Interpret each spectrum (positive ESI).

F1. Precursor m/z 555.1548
strong (>30%): 160.043 [C6H10NO2S+]
medium (5-30%): 68.007 73.040 [C2H5N2O+] 101.010 107.049 [C7H7O+] 114.037 [C5H8NS+] 122.060 [C7H8NO+] 134.060 [C8H8NO+] 136.075 [C8H10NO+] 161.140 [C6H17N4O+] 162.055 [C9H8NO2+] 179.081 [C9H11N2O2+] 187.115 [C10H19OS+] 189.067 [C10H9N2O2+] 190.049 [C10H8NO3+] 207.076 [C10H11N2O3+] 217.061 [C11H9N2O3+] 255.042 308.002 311.103 349.086 396.118 [C20H18N3O6+] 458.836
weak (<5%): 102.968 444.079
Annotation: Ion C26H27N4O8S+, likely [M+H]+ of C26H26N4O8S; structure open. Likely class: Peptidomimetics. RT 2.8 min.

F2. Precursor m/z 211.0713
strong (>30%): 122.060 [C7H8NO+ loss of C2H3NO3] 137.071 [C7H9N2O+ loss of C2H2O3] 165.066 [C8H9N2O2+ loss of CH2O2] 193.061 [C9H9N2O3+ loss of H2O]
medium (5-30%): 68.013 [C3H2NO+] 71.049 [C4H7O+] 94.065 [C6H8N+] 113.035 [C4H5N2O2+ loss of C5H6O2] 211.071 [C9H11N2O4+ precursor]
weak (<5%): 96.044 99.044 109.076 115.997 117.000
Annotation: Ion C9H11N2O4+, likely [M+H]+ of C9H10N2O4; structure open. RT 0.6 min.

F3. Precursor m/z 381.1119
strong (>30%): 160.043 [C6H10NO2S+] 255.043 [C10H11N2O4S+] 349.086 [C16H17N2O5S+ loss of CH4O]
medium (5-30%): 88.039 [C3H6NO2+] 107.049 [C7H7O+] 114.037 [C5H8NS+] 116.071 [C5H10NO2+] 127.050 [C5H7N2O2+] 133.028 [C8H5O2+] 134.060 [C8H8NO+] 162.055 [C9H8NO2+] 187.054 194.081 [C10H12NO3+] 209.038 217.061 [C11H9N2O3+] 221.093 [C11H13N2O3+] 243.043 [C9H11N2O4S+] 247.074 [C9H15N2O4S+] 249.087 [C12H13N2O4+] 301.118 [C16H17N2O4+ loss of CH4O2S] 303.080 [C15H15N2O3S+ loss of C2H6O3] 335.107 [C16H19N2O4S+ loss of CH2O2] 381.112 [C17H21N2O6S+ precursor]
weak (<5%): 70.066 [C4H8N+] 87.026 [C4H7S+] 155.045 165.048 189.066 190.050 197.038 215.048 234.022 [C11H8NO3S+] 235.072 [C11H11N2O4+] 259.073 287.069 363.102
Annotation: Ion C17H21N2O6S+, likely [M+H]+ of C17H20N2O6S; structure open. Likely class: Peptidomimetics. RT 2.2 min.
Ranked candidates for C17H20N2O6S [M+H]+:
COC1(NC(=O)COc2ccccc2)C(=O)N2C(C(=O)O)C(C)(C)SC21, p=0.14
other, p=0.86

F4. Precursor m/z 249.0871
strong (>30%): 107.049 [C7H7O+] 161.071 [C9H9N2O+ loss of C3H4O3] 189.066 [C10H9N2O2+ loss of C2H4O2] 221.092 [C11H13N2O3+ loss of CO] 235.071 [C11H11N2O4+ loss of CH2] 249.087 [C12H13N2O4+ precursor]
medium (5-30%): 84.960 91.903 102.055 [C4H8NO2+] 113.065 134.060 [C8H8NO+] 140.025 146.060 [C9H8NO+] 192.911 200.037 217.061 [C11H9N2O3+ loss of CH4O] 232.061 [C12H10NO4+ loss of NH3]
Annotation: Composition C12H13N2O4+; not identified further. RT 2.2 min.

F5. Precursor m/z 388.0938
strong (>30%): 182.024 212.032 [C10H7NNaO3+]
medium (5-30%): 122.060 [C7H8NO+] 144.041 [C7H7NNaO+] 229.058 [C10H10N2NaO3+] 230.043 [C10H9NNaO4+] 267.039 293.088 [C15H14N2NaO3+ loss of CH5NO2S] 388.094 [C16H19N3NaO5S+ precursor]
weak (<5%): 54.992 73.882 254.809 282.761 371.068 [C16H16N2NaO5S+ loss of NH3]
Annotation: Neutral formula C16H19N3O5S ([M+Na]+); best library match Amoxicillin, SMILES C1(=O)C(NC(=O)C(N)c2ccc(O)cc2)C2SC(C)(C)C(C(=O)O)N12. Belongs to Organoheterocyclic compounds > Lactams. RT 0.6 min.

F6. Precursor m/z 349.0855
strong (>30%): 114.001 [C4H4NOS+]
medium (5-30%): 70.065 [C4H8N+] 134.060 [C8H8NO+] 137.005 [C7H5OS+] 137.071 [C7H9N2O+] 160.043 [C6H10NO2S+] 165.066 [C8H9N2O2+] 178.032 [C9H8NOS+] 180.048 [C9H10NOS+] 193.061 [C9H9N2O3+] 208.043 [C10H10NO2S+] 211.071 [C9H11N2O4+] 234.022 [C11H8NO3S+] 349.085 [C16H17N2O5S+ precursor]
weak (<5%): 86.006 107.049 114.037 [C5H8NS+] 122.060 [C7H8NO+] 162.055 163.021 185.092 190.049 206.027 [C10H8NO2S+] 275.085 321.091
Annotation: Ion C16H17N2O5S+, likely [M+H]+ of C16H16N2O5S; structure open. Likely class: Peptidomimetics. RT 0.5 min.

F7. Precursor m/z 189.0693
strong (>30%): 189.069 [C7H13N2O2S+ precursor]
medium (5-30%): 69.045 [C3H5N2+] 114.037 [C5H8NS+ loss of C2H5NO2] 143.064 [C6H11N2S+ loss of CH2O2] 160.043 [C6H10NO2S+ loss of CH3N]
weak (<5%): 71.095 74.006 [C2H4NS+] 86.115 87.026 [C4H7S+] 172.044 182.872
Annotation: Ion C7H13N2O2S+, likely [M+H]+ of C7H12N2O2S; structure open. Likely class: Carboxylic acids and derivatives. RT 0.3 min.

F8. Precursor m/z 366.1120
strong (>30%): 114.001 [C4H4NOS+]
medium (5-30%): 70.066 [C4H8N+] 134.060 [C8H8NO+] 160.043 [C6H10NO2S+] 165.066 [C8H9N2O2+] 208.042 [C10H10NO2S+] 349.086 [C16H17N2O5S+ loss of NH3]
weak (<5%): 96.045 [C5H6NO+] 114.037 128.892 137.006 [C7H5OS+] 137.071 [C7H9N2O+] 149.105 162.055 [C9H8NO2+] 180.047 [C9H10NOS+] 190.049 [C10H8NO3+] 193.061 [C9H9N2O3+] 211.070 [C9H11N2O4+] 349.426
Annotation: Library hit: Amoxicillin; C16H19N3O5S; [M+H]+; C(N)(C(=O)NC1C(=O)N2C1SC(C)(C)C2C(=O)O)c1ccc(O)cc1. RT 0.5 min.

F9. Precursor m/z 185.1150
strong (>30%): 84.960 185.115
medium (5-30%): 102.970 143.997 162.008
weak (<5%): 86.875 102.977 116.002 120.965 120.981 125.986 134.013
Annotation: Unknown. RT 2.7 min.

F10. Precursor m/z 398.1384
strong (>30%): 160.043 [C6H10NO2S+] 349.085 [C16H17N2O5S+ loss of CH7NO]
medium (5-30%): 87.026 [C4H7S+] 107.049 [C7H7O+] 114.037 [C5H8NS+] 116.071 [C5H10NO2+] 127.050 [C5H7N2O2+] 134.060 [C8H8NO+] 162.055 [C9H8NO2+] 187.054 190.050 [C10H8NO3+] 194.081 [C10H12NO3+] 200.037 [C8H10NO3S+] 217.061 [C11H9N2O3+] 221.093 [C11H13N2O3+] 222.076 [C11H12NO4+] 235.071 [C11H11N2O4+] 243.043 [C9H11N2O4S+] 247.074 [C9H15N2O4S+] 249.088 [C12H13N2O4+] 255.043 [C10H11N2O4S+] 287.069 [C11H15N2O5S+] 301.118 [C16H17N2O4+ loss of CH7NO2S] 321.091 [C15H17N2O4S+ loss of C2H7NO2] 335.106 [C16H19N2O4S+ loss of CH5NO2] 381.112 [C17H21N2O6S+ loss of NH3]
weak (<5%): 70.066 88.039 122.060 [C7H8NO+] 141.066 155.045 [C6H7N2O3+] 189.066 [C10H9N2O2+] 209.038 303.080 353.118 363.101
Annotation: Composition C17H24N3O6S+; not identified further. RT 2.2 min.

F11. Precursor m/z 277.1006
strong (>30%): 84.081 [C5H10N+] 216.102 [C13H14NO2+ loss of CH3NS] 277.101 [C14H17N2O2S+ precursor]
medium (5-30%): 96.081 [C6H10N+] 114.000 [C4H4NOS+] 122.060 [C7H8NO+] 128.053 [C6H10NS+] 137.005 [C7H5OS+] 139.021 [C7H7OS+] 139.086 [C7H11N2O+] 166.033 178.032 [C9H8NOS+ loss of C5H9NO] 180.048 [C9H10NOS+ loss of C5H7NO] 232.079 [C13H14NOS+ loss of CH3NO] 244.121
Annotation: Composition C14H17N2O2S+; not identified further. RT 0.6 min.

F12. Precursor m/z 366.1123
strong (>30%): 160.043 [C6H10NO2S+]
medium (5-30%): 113.035 [C4H5N2O2+] 114.037 [C5H8NS+] 207.076 [C10H11N2O3+]
Annotation: Ion C16H20N3O5S+, likely [M+H]+ of C16H19N3O5S; structure open. Likely class: Peptidomimetics. RT 2.2 min.
Ranked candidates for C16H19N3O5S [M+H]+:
amoxicillin diketopiperazine, CC1(C)SC(C2NC(=O)C(c3ccc(O)cc3)NC2=O)NC1C(=O)O, p=0.18
other, p=0.82

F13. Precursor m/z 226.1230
strong (>30%): 91.054 [C7H7+]
medium (5-30%): 148.076 [C9H10NO+ loss of C6H6] 162.007 181.101 [C14H13+ loss of CH3NO] 226.122 [C15H16NO+ precursor]
weak (<5%): 84.960 143.997
Annotation: Composition C15H16NO+; not identified further. RT 4.3 min.

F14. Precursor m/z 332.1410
strong (>30%): 288.150 [C16H19FN3O+ loss of CO2] 332.141 [C17H19FN3O3+ precursor]
medium (5-30%): 245.109 [C14H14FN2O+ loss of C3H5NO2]
weak (<5%): 83.882 204.069 205.078 [C11H10FN2O+] 231.055 231.093 [C13H12FN2O+] 262.867
Annotation: Ion C17H19FN3O3+, likely [M+H]+ of C17H18FN3O3; structure open. Likely class: Quinolines and derivatives. RT 2.4 min.

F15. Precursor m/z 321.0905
strong (>30%): 134.036 [C8H6O2+•] 137.005 [C7H5OS+] 162.055 [C9H8NO2+] 178.032 [C9H8NOS+] 275.085 [C14H15N2O2S+ loss of CH2O2] 321.090 [C15H17N2O4S+ precursor]
medium (5-30%): 70.065 [C4H8N+] 82.065 [C5H8N+] 84.081 [C5H10N+] 94.065 [C6H8N+] 107.049 [C7H7O+] 110.060 [C6H8NO+] 119.049 [C8H7O+] 122.060 [C7H8NO+] 126.037 [C6H8NS+] 128.071 [C6H10NO2+] 133.052 134.060 [C8H8NO+] 137.071 [C7H9N2O+] 139.021 [C7H7OS+] 139.086 [C7H11N2O+] 153.037 [C8H9OS+] 160.043 [C6H10NO2S+] 165.066 [C8H9N2O2+] 166.032 [C8H8NOS+] 169.043 [C7H9N2OS+] 180.048 [C9H10NOS+] 183.076 [C8H11N2O3+] 187.054 [C7H11N2O2S+] 189.068 [C7H13N2O2S+] 194.027 [C9H8NO2S+] 206.027 [C10H8NO2S+] 222.046 [C10H10N2O2S+•] 227.049 [C9H11N2O3S+ loss of C6H6O] 247.090 [C13H15N2OS+ loss of C2H2O3] 303.080 [C15H15N2O3S+ loss of H2O]
Annotation: Ion C15H17N2O4S+, likely [M+H]+ of C15H16N2O4S; structure open. RT 0.5 min.
Ranked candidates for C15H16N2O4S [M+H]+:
6beta-[(p-hydroxybenzylidene)amino]penicillanic acid, CC1(C)SC2C(N=Cc3ccc(O)cc3)C(=O)N2C1C(=O)O, p=0.21
C=C(C)C(C(=O)O)N1C(=O)C2NC(c3ccc(O)cc3)SC21 (in silico), p=0.09
other, p=0.70

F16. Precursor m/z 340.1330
strong (>30%): 189.069 [C7H13N2O2S+] 323.105 [C15H19N2O4S+ loss of NH3]
medium (5-30%): 56.003 69.045 [C3H5N2+] 107.049 [C7H7O+] 143.063 [C6H11N2S+] 160.042 [C6H10NO2S+] 174.089 229.064 [C9H13N2O3S+] 295.112
Annotation: Composition C15H22N3O4S+; not identified further. Likely class: Carboxylic acids and derivatives. RT 0.5 min.

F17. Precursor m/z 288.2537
strong (>30%): 87.044 [C4H7O2+] 228.232 [C14H30NO+ loss of C2H4O2] 288.253 [C16H34NO3+ precursor]
medium (5-30%): 88.076 [C4H10NO+] 90.977 102.091 [C5H12NO+] 202.215
weak (<5%): 83.086 [C6H11+] 84.096 100.112 [C6H14N+] 198.843 263.286
Annotation: Ion C16H34NO3+, likely [M+H]+ of C16H33NO3; structure open. RT 4.0 min.
Ranked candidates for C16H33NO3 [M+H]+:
CCCCCCCCCCN(CCO)CCOC(C)=O (in silico), p=0.20
other, p=0.80

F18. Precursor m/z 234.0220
strong (>30%): 137.005 [C7H5OS+ loss of C4H3NO2] 178.032 [C9H8NOS+ loss of C2O2] 234.022 [C11H8NO3S+ precursor]
medium (5-30%): 65.039 [C5H5+] 88.909 91.903 145.855 151.021 [C8H7OS+ loss of C3HNO2] 162.055 [C9H8NO2+ loss of C2OS] 201.042 [C11H7NO3+•] 206.027 [C10H8NO2S+ loss of CO] 208.059
Annotation: Best ion formula, uncertain: C11H8NO3S+. RT 0.6 min.

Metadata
Mass spectrometer: Q Exactive
Preparation in this study: Pills extracted in methanol-water (1:1); reverse-phase C18 UHPLC, Q Exactive, positive-mode electrospray; three replicate measurements per pill.
Treatment: Amoxicillin
Material: drug tablet or capsule
Drug class: beta-lactam
Extract: methanol-water (1:1)
Method: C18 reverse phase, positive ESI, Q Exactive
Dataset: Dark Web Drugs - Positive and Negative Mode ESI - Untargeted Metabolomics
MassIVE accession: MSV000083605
